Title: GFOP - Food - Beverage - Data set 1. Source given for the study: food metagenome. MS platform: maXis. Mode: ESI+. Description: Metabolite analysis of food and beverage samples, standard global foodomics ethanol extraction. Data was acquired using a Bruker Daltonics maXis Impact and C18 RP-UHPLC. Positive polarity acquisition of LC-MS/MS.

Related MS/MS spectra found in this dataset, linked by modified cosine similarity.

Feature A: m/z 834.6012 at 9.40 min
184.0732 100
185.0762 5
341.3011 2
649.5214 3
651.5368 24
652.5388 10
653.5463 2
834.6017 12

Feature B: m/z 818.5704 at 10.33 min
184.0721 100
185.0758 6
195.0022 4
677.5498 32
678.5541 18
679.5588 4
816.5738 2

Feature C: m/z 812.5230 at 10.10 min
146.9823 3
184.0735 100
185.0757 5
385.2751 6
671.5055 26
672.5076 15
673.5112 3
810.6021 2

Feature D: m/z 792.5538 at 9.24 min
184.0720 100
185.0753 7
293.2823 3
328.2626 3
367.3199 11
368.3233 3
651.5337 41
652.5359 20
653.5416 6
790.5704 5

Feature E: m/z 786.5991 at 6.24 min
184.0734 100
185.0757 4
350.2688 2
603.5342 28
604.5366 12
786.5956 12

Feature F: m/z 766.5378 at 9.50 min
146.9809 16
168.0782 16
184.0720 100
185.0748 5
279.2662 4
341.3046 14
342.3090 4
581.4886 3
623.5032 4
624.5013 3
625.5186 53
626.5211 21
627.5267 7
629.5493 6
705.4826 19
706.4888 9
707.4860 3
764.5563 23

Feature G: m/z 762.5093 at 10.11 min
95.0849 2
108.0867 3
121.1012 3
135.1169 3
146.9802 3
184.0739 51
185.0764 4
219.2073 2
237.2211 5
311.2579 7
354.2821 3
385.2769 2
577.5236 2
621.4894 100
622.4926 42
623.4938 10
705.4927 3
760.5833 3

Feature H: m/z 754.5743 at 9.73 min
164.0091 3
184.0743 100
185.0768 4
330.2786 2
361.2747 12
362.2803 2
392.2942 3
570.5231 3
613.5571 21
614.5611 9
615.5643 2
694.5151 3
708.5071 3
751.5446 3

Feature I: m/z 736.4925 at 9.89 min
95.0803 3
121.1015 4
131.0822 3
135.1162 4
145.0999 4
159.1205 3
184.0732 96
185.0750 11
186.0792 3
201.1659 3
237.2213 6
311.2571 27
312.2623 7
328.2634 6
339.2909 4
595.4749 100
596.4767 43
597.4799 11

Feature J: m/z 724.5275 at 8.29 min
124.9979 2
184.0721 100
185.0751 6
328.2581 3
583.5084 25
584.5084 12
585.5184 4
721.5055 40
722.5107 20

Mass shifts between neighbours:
A vs E: delta m/z 48.0021, +C4
A vs D: delta m/z 42.0474, +C3H6
B vs D: delta m/z 26.0166, +C2H2
D vs I: delta m/z 56.0613, +C4H8
D vs F: delta m/z 26.0161, +C2H2
D vs J: delta m/z 68.0264, +C4H4O
B vs C: delta m/z 6.0474, +H6
B vs H: delta m/z 63.9962, +C4O
G vs I: delta m/z 26.0168, +C2H2

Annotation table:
E: Lipid: PC 36:2 (C44H84NO8P, [M+H]+).
A: PC 40:6, C48H84NO8P, [M+H]+; phosphatidylcholine by its class-specific fragments.
D: The ion is C45H79NO8P+. Class: Glycerophospholipids.
B: The ion is C47H81NO8P+. Class: Glycerophospholipids.
I: The ion is C41H71NO8P+. Class: Glycerophospholipids.
F: The ion is C43H77NO8P+. Class: Glycerophospholipids.
J: Tentative composition C41H75NO7P+. Class: Glycerophospholipids.
C: The ion is C47H75NO8P+. Class: Glycerophospholipids.
H: The ion is C43H81NO7P+. Class: Glycerophospholipids.
G: Fragment formulas: 621.4894 C41H65O4+, 311.2579 C19H35O3+, 237.2211 C16H29O+. The ion is C43H73NO8P+. Class: Glycerophospholipids.
